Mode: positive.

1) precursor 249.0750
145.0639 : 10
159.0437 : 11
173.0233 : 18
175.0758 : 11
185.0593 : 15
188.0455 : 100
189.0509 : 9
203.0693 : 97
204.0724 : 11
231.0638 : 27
Ion formula C13H13O5+; adduct and structure open. Confidence 1.00. Retention 213 s.
Fragment ions: m/z 145.0639 C10H9O+; m/z 159.0437 C10H7O2+ loss of C3H6O3; m/z 185.0593 C12H9O2+ loss of CH2O2 + H2O; m/z 188.0455 C11H8O3+•; m/z 203.0693 C12H11O3+ loss of CH2O2; m/z 231.0638 C13H11O4+ loss of H2O

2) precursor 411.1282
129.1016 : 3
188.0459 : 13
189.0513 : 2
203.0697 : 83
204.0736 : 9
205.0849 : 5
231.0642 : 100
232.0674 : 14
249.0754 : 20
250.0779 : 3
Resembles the [M+H]+ spectrum of Tinnevellin glucoside (COc1cc(OC2OC(CO)C(O)C(O)C2O)cc2cc(C)c(C(C)=O)c(O)c12, m/z 409.1493); the precursor differs by +O -CH2. Likely C19H22O10, observed as [M+H]+. Treat the relationship as a lead only. Retention 214 s.
Fragment ions: m/z 188.0459 C11H8O3+•; m/z 203.0697 C12H11O3+; m/z 205.0849 C12H13O3+; m/z 231.0642 C13H11O4+; m/z 249.0754 C13H13O5+

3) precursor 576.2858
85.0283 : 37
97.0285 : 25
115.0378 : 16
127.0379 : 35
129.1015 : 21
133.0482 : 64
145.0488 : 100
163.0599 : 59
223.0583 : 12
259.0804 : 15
Ion C23H46NO15+, likely [M+NH4]+ of C23H42O15; structure open. Confidence 0.98. Retention 217 s.
Fragment ions: m/z 85.0283 C4H5O2+; m/z 97.0285 C5H5O2+; m/z 115.0378 C5H7O3+; m/z 127.0379 C6H7O3+; m/z 133.0482 C5H9O4+; m/z 145.0488 C6H9O4+; m/z 163.0599 C6H11O5+; m/z 223.0583 C11H11O5+; m/z 259.0804 C11H15O7+

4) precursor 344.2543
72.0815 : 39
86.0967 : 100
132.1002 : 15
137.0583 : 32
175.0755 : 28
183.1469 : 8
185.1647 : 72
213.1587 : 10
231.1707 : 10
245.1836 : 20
Ion C17H34N3O4+, likely [M+H]+ of C17H33N3O4; structure open. Class: Polypeptides. Confidence 0.96. Retention 222 s.
Fragment ions: m/z 72.0815 C4H10N+; m/z 86.0967 C5H12N+; m/z 132.1002 C6H14NO2+; m/z 137.0583 C8H9O2+; m/z 175.0755 C11H11O2+; m/z 185.1647 C10H21N2O+; m/z 213.1587 C11H21N2O2+; m/z 231.1707 C11H23N2O3+; m/z 245.1836 C12H25N2O3+ loss of C5H9NO

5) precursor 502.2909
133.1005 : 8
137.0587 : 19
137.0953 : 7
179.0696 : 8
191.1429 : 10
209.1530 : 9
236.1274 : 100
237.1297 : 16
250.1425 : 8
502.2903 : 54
Ion C27H40N3O6+, likely [M+H]+ of C27H39N3O6; structure open. Confidence 0.96. Retention 234 s.
Fragment ions: m/z 133.1005 C10H13+; m/z 137.0587 C8H9O2+; m/z 137.0953 C9H13O+; m/z 179.0696 C10H11O3+; m/z 191.1429 C13H19O+; m/z 209.1530 C13H21O2+; m/z 236.1274 C13H18NO3+; m/z 250.1425 C14H20NO3+; m/z 502.2903 precursor
Candidates for C27H39N3O6 [M+H]+, with the chance of each: COc1cc(CCC(=O)NCCCCNCCCNC(=O)CCc2ccc(O)c(OC)c2)ccc1O (in silico): 0.20; COc1ccc(CCC(=O)NCCCCNCCCNC(=O)CCc2ccc(OC)c(O)c2)cc1O (in silico): 0.04; none of these: 0.76

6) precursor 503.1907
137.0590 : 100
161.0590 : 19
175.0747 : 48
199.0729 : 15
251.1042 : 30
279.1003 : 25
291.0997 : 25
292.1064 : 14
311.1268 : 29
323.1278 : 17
Ion formula C26H31O10+; adduct and structure open. Confidence 1.00. Retention 242 s.
Fragment ions: m/z 137.0590 C8H9O2+; m/z 161.0590 C10H9O2+; m/z 175.0747 C11H11O2+; m/z 251.1042 C17H15O2+; m/z 279.1003 C18H15O3+; m/z 291.0997 C19H15O3+; m/z 292.1064 C19H16O3+•; m/z 311.1268 C19H19O4+; m/z 323.1278 C20H19O4+

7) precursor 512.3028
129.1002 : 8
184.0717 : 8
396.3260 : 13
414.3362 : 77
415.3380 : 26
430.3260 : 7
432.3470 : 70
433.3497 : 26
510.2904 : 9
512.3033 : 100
Ion C27H46NO6S+, likely [M+H]+ of C27H45NO6S; structure open. Class: Steroids and steroid derivatives. Confidence 0.92. Retention 249 s.
Fragment ions: m/z 396.3260 C24H46NOS+; m/z 414.3362 C27H44NO2+ loss of H2O4S; m/z 432.3470 C27H46NO3+ loss of SO3; m/z 512.3033 precursor
Candidates for C27H45NO6S [M+H]+, with the chance of each: CC1CCC2N(C1)CC1C3CC4C(CC(O)C5CC(OS(=O)(=O)O)CCC54C)C3CCC1C2(C)O (in silico): 0.15; none of these: 0.85

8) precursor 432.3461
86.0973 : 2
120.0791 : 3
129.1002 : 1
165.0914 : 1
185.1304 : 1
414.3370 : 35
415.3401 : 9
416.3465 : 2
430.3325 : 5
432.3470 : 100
Ion formula C27H46NO3+; adduct and structure open. Class: Steroids and steroid derivatives. May be an in-source fragment. Confidence 1.00. May be an in-source fragment of scan 7. Retention 250 s.
Fragment ions: m/z 120.0791 C8H10N+; m/z 414.3370 C27H44NO2+ loss of H2O; m/z 432.3470 precursor

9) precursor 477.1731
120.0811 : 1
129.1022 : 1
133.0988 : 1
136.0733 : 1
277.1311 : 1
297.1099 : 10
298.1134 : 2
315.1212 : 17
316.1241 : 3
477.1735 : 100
Ion C22H30NaO10+, likely [M+Na]+ of C22H30O10; structure open. Confidence 0.90. Retention 252 s.
Fragment ions: m/z 297.1099 C16H18NaO4+; m/z 315.1212 C18H19O5+; m/z 477.1735 precursor

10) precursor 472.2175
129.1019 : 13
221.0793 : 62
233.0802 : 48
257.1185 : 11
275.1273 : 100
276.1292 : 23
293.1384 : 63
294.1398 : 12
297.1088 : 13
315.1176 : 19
Ion C22H34NO10+, likely [M+NH4]+ of C22H30O10; structure open. Confidence 0.95. Retention 252 s.
Fragment ions: m/z 221.0793 C12H13O4+; m/z 233.0802 C13H13O4+; m/z 257.1185 C19H15N+•; m/z 275.1273 C16H19O4+; m/z 293.1384 C16H21O5+

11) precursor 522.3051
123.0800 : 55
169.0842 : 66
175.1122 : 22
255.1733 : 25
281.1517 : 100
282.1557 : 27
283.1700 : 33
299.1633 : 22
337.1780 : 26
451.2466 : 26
Ion C28H44NO8+, likely [M+NH4]+ of C28H40O8; structure open. Confidence 0.94. Retention 256 s.
Fragment ions: m/z 123.0800 C8H11O+; m/z 169.0842 C9H13O3+; m/z 255.1733 C18H23O+; m/z 281.1517 C19H21O2+; m/z 299.1633 C19H23O3+; m/z 451.2466 C28H35O5+ loss of H9NO3

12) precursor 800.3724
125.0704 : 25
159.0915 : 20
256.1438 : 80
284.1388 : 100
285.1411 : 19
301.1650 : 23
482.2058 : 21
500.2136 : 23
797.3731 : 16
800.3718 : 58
Ion C40H50N9O9+, likely [M+H]+ of C40H49N9O9; structure open. Confidence 0.93. Retention 258 s.
Fragment ions: m/z 125.0704 C6H9N2O+; m/z 159.0915 C10H11N2+; m/z 256.1438 C15H18N3O+; m/z 284.1388 C16H18N3O2+; m/z 800.3718 precursor
Candidates for C40H49N9O9 [M+H]+, with the chance of each: CC(O)C(NC(=O)C(CC(=O)O)NC(=O)C(Cc1c[nH]c2ccccc12)NC(=O)C1CCCN1)C(=O)N1CCCC1C(=O)NC(Cc1c[nH]c2ccccc12)C(N)=O (in silico): 0.12; none of these: 0.88

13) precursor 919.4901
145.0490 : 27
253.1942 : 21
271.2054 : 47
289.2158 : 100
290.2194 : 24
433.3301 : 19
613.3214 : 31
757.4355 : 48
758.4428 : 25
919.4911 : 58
Ion formula C45H75O19+; adduct and structure open. Confidence 0.95. Retention 259 s.
Fragment ions: m/z 145.0490 C6H9O4+; m/z 253.1942 C19H25+; m/z 271.2054 C19H27O+; m/z 289.2158 C19H29O2+; m/z 433.3301 C27H45O4+; m/z 613.3214 C31H49O12+; m/z 757.4355 C39H65O14+; m/z 758.4428 C39H66O14+•; m/z 919.4911 precursor

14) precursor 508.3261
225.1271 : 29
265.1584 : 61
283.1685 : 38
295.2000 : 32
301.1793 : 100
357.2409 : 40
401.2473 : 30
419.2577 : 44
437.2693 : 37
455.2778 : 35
Ion formula C28H46NO7+; adduct and structure open. Confidence 0.99. Retention 275 s.
Fragment ions: m/z 225.1271 C16H17O+; m/z 265.1584 C19H21O+; m/z 301.1793 C19H25O3+; m/z 357.2409 C23H33O3+; m/z 419.2577 C28H35O3+ loss of H11NO4; m/z 437.2693 C28H37O4+ loss of H9NO3; m/z 455.2778 C28H39O5+ loss of 2 H2O + NH3

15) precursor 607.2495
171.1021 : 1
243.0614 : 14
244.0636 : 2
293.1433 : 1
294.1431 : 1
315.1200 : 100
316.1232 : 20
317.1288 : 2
Ion formula C32H40NaO10+; adduct and structure open. This ion alone may not settle the call. Confidence 0.98. Retention 277 s.
Fragment ions: m/z 243.0614 C12H12NaO4+

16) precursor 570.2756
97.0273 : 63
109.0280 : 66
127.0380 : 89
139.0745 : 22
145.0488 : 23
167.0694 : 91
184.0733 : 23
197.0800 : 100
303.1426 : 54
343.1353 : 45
Ion formula C24H44NO14+; adduct and structure open. Confidence 0.98. Retention 283 s.
Fragment ions: m/z 97.0273 C5H5O2+; m/z 109.0280 C6H5O2+; m/z 127.0380 C6H7O3+; m/z 139.0745 C8H11O2+; m/z 145.0488 C6H9O4+; m/z 167.0694 C9H11O3+; m/z 184.0733 C9H12O4+•; m/z 197.0800 C10H13O4+; m/z 303.1426 C14H23O7+

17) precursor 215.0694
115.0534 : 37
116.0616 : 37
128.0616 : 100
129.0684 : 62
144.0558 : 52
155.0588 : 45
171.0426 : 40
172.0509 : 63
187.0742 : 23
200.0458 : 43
Ion formula C13H11O3+; adduct and structure open. Confidence 1.00. Retention 292 s.
Fragment ions: m/z 115.0534 C9H7+; m/z 116.0616 C9H8+•; m/z 128.0616 C10H8+•; m/z 129.0684 C10H9+ loss of C3H2O3; m/z 144.0558 C10H8O+•; m/z 171.0426 C11H7O2+ loss of C2H4O; m/z 172.0509 C11H8O2+•; m/z 187.0742 C12H11O2+ loss of CO; m/z 200.0458 C12H8O3+•

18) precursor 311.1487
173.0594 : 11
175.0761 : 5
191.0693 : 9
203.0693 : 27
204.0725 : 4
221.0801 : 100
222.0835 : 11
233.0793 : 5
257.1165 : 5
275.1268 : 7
Ion C16H23O6+, likely [M+H]+ of C16H22O6; structure open. Confidence 1.00. Retention 293 s.
Fragment ions: m/z 191.0693 C11H11O3+; m/z 221.0801 C12H13O4+ loss of C4H10O2; m/z 233.0793 C13H13O4+ loss of C3H10O2; m/z 257.1165 C16H17O3+ loss of 3 H2O; m/z 275.1268 C16H19O4+ loss of 2 H2O

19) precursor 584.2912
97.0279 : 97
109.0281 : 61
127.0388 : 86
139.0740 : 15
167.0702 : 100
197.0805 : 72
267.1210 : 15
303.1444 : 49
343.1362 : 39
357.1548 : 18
Unknown. Retention 303 s.

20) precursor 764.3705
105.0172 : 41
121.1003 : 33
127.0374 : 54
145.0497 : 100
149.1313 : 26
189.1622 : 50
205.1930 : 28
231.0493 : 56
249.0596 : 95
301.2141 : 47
Ion C35H58NO17+, likely [M+NH4]+ of C35H54O17; structure open. Confidence 0.95. Retention 312 s.
Fragment ions: m/z 105.0172 C3H5O4+; m/z 121.1003 C9H13+; m/z 127.0374 C6H7O3+; m/z 145.0497 C6H9O4+; m/z 149.1313 C11H17+; m/z 189.1622 C14H21+; m/z 205.1930 C15H25+; m/z 231.0493 C9H11O7+; m/z 249.0596 C9H13O8+; m/z 301.2141 C20H29O2+

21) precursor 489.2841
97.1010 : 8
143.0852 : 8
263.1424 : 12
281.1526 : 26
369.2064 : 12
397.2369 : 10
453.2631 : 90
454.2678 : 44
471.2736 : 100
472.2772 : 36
Best ion formula, uncertain: C28H41O7+. This ion alone may not settle the call. Confidence 0.79. Retention 321 s.
Fragment ions: m/z 97.1010 C7H13+; m/z 143.0852 C11H11+; m/z 263.1424 C19H19O+; m/z 281.1526 C19H21O2+; m/z 369.2064 C23H29O4+; m/z 397.2369 C25H33O4+ loss of C3H8O3; m/z 453.2631 C28H37O5+ loss of 2 H2O; m/z 471.2736 C28H39O6+ loss of H2O

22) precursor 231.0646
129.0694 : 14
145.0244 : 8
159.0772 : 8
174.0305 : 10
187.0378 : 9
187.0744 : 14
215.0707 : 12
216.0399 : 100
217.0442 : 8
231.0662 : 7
Ion C13H11O4+, likely [M+H]+ of C13H10O4; structure open. Confidence 0.95. Retention 323 s.
Fragment ions: m/z 129.0694 C10H9+; m/z 187.0378 C11H7O3+ loss of C2H4O; m/z 187.0744 C12H11O2+ loss of CO2; m/z 216.0399 C12H8O4+•; m/z 231.0662 precursor
Candidates for C13H10O4 [M+H]+, with the chance of each: 1-(4-methoxyfuro[2,3-f][1]benzofuran-8-yl)ethanone, COc1c2ccoc2c(C(C)=O)c2ccoc12: 0.09; Coriandrin, COc1c2ccoc2cc2cc(C)oc(=O)c12: 0.08; Visnagin, COc1c2ccoc2cc2oc(C)cc(=O)c12: 0.05; none of these: 0.78

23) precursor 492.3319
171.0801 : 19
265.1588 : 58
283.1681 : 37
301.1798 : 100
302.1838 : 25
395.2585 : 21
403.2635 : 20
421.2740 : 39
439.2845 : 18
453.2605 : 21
Ion C28H46NO6+, likely [M+NH4]+ of C28H42O6; structure open. Confidence 0.97. Retention 324 s.
Fragment ions: m/z 171.0801 C12H11O+; m/z 265.1588 C19H21O+; m/z 301.1798 C19H25O3+; m/z 395.2585 C26H35O3+ loss of C2H11NO3; m/z 403.2635 C28H35O2+ loss of H11NO4; m/z 421.2740 C28H37O3+ loss of H9NO3; m/z 439.2845 C28H39O4+ loss of 2 H2O + NH3

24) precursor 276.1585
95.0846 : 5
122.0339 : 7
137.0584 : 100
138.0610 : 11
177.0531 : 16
Ion formula C16H22NO3+; adduct and structure open. Confidence 0.97. Retention 326 s.
Fragment ions: m/z 95.0846 C7H11+; m/z 137.0584 C8H9O2+; m/z 177.0531 C10H9O3+ loss of C6H13N

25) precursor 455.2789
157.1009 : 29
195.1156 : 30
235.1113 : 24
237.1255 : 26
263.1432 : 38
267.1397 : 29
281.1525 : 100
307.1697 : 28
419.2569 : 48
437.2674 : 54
Best ion formula, uncertain: C28H39O5+. Confidence 0.89. Retention 345 s.
Fragment ions: m/z 157.1009 C12H13+; m/z 195.1156 C15H15+; m/z 235.1113 C17H15O+; m/z 237.1255 C17H17O+; m/z 263.1432 C19H19O+; m/z 281.1525 C19H21O2+; m/z 307.1697 C21H23O2+; m/z 419.2569 C28H35O3+ loss of 2 H2O; m/z 437.2674 C28H37O4+ loss of H2O

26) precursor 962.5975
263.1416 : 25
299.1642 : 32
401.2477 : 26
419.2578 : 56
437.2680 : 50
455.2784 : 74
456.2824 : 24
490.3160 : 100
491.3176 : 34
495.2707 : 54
Ion C56H84NO12+, likely [2M+NH4]+ of C28H40O6; structure open. This ion alone may not settle the call. Confidence 0.93. Retention 348 s.
Fragment ions: m/z 263.1416 C19H19O+; m/z 299.1642 C19H23O3+; m/z 401.2477 C28H33O2+; m/z 419.2578 C28H35O3+; m/z 437.2680 C28H37O4+; m/z 455.2784 C28H39O5+; m/z 490.3160 C28H44NO6+; m/z 495.2707 C30H39O6+

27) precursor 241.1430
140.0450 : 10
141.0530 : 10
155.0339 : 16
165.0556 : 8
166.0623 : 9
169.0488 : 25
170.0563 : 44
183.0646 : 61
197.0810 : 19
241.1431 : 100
Ion C13H21O4+, likely [M+H]+ of C13H20O4; structure open. Confidence 0.98. Retention 355 s.
Fragment ions: m/z 140.0450 C7H8O3+•; m/z 141.0530 C7H9O3+; m/z 155.0339 C7H7O4+ loss of C6H14; m/z 166.0623 C9H10O3+•; m/z 169.0488 C8H9O4+ loss of C5H12; m/z 170.0563 C8H10O4+•; m/z 183.0646 C9H11O4+ loss of C4H10; m/z 197.0810 C10H13O4+ loss of C3H8; m/z 241.1431 precursor
Candidates for C13H20O4 [M+H]+, with the chance of each: 3,4,5-trimethoxy-2-(2-methylpropyl)phenol, COc1cc(O)c(CC(C)C)c(OC)c1OC: 0.07; 3,5-dimethoxy-2-methyl-6-pentylpyran-4-one, CCCCCc1oc(C)c(OC)c(=O)c1OC (in silico): 0.05; none of these: 0.88

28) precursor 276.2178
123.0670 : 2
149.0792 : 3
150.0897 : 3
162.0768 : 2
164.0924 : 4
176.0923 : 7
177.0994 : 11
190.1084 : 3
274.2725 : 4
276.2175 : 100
[M+H]+ of Ametoctradin (C15H25N5); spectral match. c1(N)c(CCCCCCCC)c(CC)nc2ncnn12. Retention 359 s.
Fragment ions: m/z 123.0670 C5H7N4+; m/z 150.0897 C7H10N4+•; m/z 162.0768 C7H8N5+ (*c1c(CC)nc2ncnn2c1N); m/z 164.0924 C7H10N5+ (*c1c(CC)nc2ncnn2c1N); m/z 176.0923 C8H10N5+ (*Cc1c(CC)nc2ncnn2c1N); m/z 177.0994 C8H11N5+•; m/z 190.1084 C9H12N5+ (*CCc1c(CC)nc2ncnn2c1N); m/z 276.2175 precursor

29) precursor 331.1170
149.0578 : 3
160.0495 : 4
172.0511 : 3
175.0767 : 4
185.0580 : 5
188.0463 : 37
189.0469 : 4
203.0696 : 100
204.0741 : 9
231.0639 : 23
Ion C18H19O6+, likely [M+H]+ of C18H18O6; structure open. Confidence 0.94. Retention 366 s.
Fragment ions: m/z 185.0580 C12H9O2+; m/z 188.0463 C11H8O3+•; m/z 203.0696 C12H11O3+; m/z 231.0639 C13H11O4+

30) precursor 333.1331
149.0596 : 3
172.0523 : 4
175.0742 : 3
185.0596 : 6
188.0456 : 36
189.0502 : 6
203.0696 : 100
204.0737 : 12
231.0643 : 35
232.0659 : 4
Ion C18H21O6+, likely [M+H]+ of C18H20O6; structure open. Confidence 0.97. Retention 373 s.
Fragment ions: m/z 185.0596 C12H9O2+; m/z 188.0456 C11H8O3+•; m/z 203.0696 C12H11O3+; m/z 231.0643 C13H11O4+

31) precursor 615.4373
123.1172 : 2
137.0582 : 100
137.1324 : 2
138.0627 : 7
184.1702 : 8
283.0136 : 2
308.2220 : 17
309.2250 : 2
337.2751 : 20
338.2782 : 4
Ion formula C36H59N2O6+; adduct and structure open. Confidence 1.00. Retention 388 s.
Fragment ions: m/z 137.0582 C8H9O2+; m/z 308.2220 C18H30NO3+; m/z 337.2751 C24H35N+•
Candidates for C18H29NO3 [2M+H]+, with the chance of each: Dihydrocapsaicin, COc1cc(CNC(=O)CCCCCCC(C)C)ccc1O: 0.30; n-vanillyldecanamide, CCCCCCCCCC(=O)NCc1ccc(O)c(OC)c1: 0.21; N-[(4-hydroxy-3-methoxyphenyl)methyl]-7-methylnonanamide, CCC(C)CCCCCC(=O)NCc1ccc(O)c(OC)c1: 0.06; none of these: 0.43

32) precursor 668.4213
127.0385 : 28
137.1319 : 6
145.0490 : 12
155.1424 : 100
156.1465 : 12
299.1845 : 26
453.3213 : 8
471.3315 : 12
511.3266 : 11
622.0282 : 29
Ion C32H62NO13+, likely [M+NH4]+ of C32H58O13; structure open. Confidence 0.98. Retention 463 s.
Fragment ions: m/z 127.0385 C6H7O3+; m/z 137.1319 C10H17+; m/z 145.0490 C6H9O4+; m/z 155.1424 C10H19O+; m/z 299.1845 C16H27O5+
Candidates for C32H58O13 [M+NH4]+, with the chance of each: CCCCCCCCCC(=O)OC1C(OC2(CO)OC(CO)C(O)C2O)OC(CO)C(O)C1OC(=O)CCCCCCCCC (in silico): 0.08; CCCCCCCCCC(=O)OCC1(OC2OC(CO)C(O)C(O)C2O)OC(CO)C(O)C1OC(=O)CCCCCCCCC: 0.04; none of these: 0.88

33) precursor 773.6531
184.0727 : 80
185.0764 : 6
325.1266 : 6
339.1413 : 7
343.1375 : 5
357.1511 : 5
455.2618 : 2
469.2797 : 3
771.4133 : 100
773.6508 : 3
[M+H]+ of SM 39:1;O2, C44H89N2O6P (rule-based lipid annotation). Only the total of carbons and double bonds is known. Retention 518 s.
Fragment ions: m/z 184.0727 C5H15NO4P+; m/z 773.6508 precursor

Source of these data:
Source given for the study: food metagenome
Instrument: maXis
Sample: setting: solid material, frozen; food category: food_source_plant; material: Salsa_verde_or_salsa_green; method: C18 reverse phase UHPLC, ESI positive, Bruker maXis impact HD; extract: ethanol-water (19:1)
Study: GFOP - Food - Beverage - Data set 1
Accession: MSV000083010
